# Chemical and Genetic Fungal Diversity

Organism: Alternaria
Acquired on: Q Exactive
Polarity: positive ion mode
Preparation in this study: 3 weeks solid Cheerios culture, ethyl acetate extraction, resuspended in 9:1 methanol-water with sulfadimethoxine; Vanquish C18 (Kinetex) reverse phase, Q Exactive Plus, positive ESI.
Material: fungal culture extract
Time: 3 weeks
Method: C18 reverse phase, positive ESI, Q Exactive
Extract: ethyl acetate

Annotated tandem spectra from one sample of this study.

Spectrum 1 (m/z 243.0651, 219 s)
67.018 (6), 128.062 (8), 144.057 (7), 151.073 (10), 155.036 (11), 155.049 (8, C11H7O+ (loss of C3H4O3)), 156.057 (10), 157.065 (6), 159.080 (26, C11H11O+ (loss of C3O3)), 163.073 (8), 167.049 (7), 169.065 (11, C12H9O+ (loss of C2H2O3)), 171.080 (15, C12H11O+ (loss of C2O3)), 172.051 (8), 177.054 (6), 181.083 (6), 183.044 (20, C12H7O2+ (loss of C2H4O2)), 184.052 (46, C12H8O2+•), 187.075 (156, C12H11O2+ (loss of C2O2)), 188.079 (9), 196.133 (23), 197.059 (7), 197.131 (9), 199.026 (9), 199.075 (39, C13H11O2+ (loss of CO2)), 200.047 (16), 201.054 (9, C12H9O3+ (loss of C2H2O)), 211.039 (8, C13H7O3+ (loss of CH4O)), 215.070 (182, C13H11O3+ (loss of CO)), 216.074 (12), 224.164 (6), 225.066 (56), 228.042 (11), 229.049 (7), 233.081 (45), 243.065 (999, C14H11O4+ (precursor))
Assignment: Composition C14H11O4+; not identified further. Confidence 1.00.

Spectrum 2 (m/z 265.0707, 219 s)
147.080 (50, C10H11O+), 163.075 (53, C10H11O2+), 175.075 (734, C11H11O2+ (loss of C2H2O4)), 176.079 (43), 191.070 (554, C11H11O3+ (loss of C2H2O3)), 192.074 (37), 203.070 (923, C12H11O3+ (loss of CH2O3)), 204.074 (67), 219.065 (999, C12H11O4+ (loss of CH2O2)), 220.068 (75), 221.081 (104, C12H13O4+ (loss of CO2)), 247.060 (587, C13H11O5+ (loss of H2O)), 248.063 (50), 265.071 (663, C13H13O6+ (precursor))
Assignment: Likely formula C13H12O6 ([M+H]+, ion C13H13O6+). Confidence 0.95.
Candidates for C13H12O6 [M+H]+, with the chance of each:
  COc1cc(O)c2c(c1)C1OC(=O)CC1(C)OC2=O, p=14%
  not listed, p=86%

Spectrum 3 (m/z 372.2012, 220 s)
71.086 (213, C5H11+), 72.081 (325), 84.081 (250), 99.044 (325, C5H7O2+), 101.060 (379, C5H9O2+), 102.091 (286), 111.044 (370, C6H7O2+), 119.086 (224, C9H11+), 129.055 (606, C6H9O3+), 133.101 (223, C10H13+), 147.065 (699, C6H11O4+), 160.076 (534, C10H10NO+), 161.096 (663, C11H13O+), 168.102 (296, C9H14NO2+), 175.112 (271, C12H15O+), 177.127 (453, C12H17O+), 179.107 (697, C11H15O2+), 193.122 (251, C12H17O2+), 203.107 (272, C13H15O2+), 206.081 (431), 218.139 (243, C10H20NO4+), 221.117 (449, C13H17O3+), 225.160 (779), 228.123 (209, C11H18NO4+), 241.122 (313, C16H17O2+), 246.134 (252, C11H20NO5+), 253.155 (577), 255.138 (277, C17H19O2+), 261.076 (210), 283.133 (637, C18H19O3+ (loss of H11NO4)), 301.143 (845, C18H21O4+ (loss of H9NO3)), 319.154 (999, C18H23O5+ (loss of 2 H2O + NH3)), 327.173 (800), 337.164 (741, C18H25O6+ (loss of H2O + NH3)), 345.202 (602), 355.187 (224)
Assignment: Composition C18H30NO7+; not identified further. Confidence 0.99.
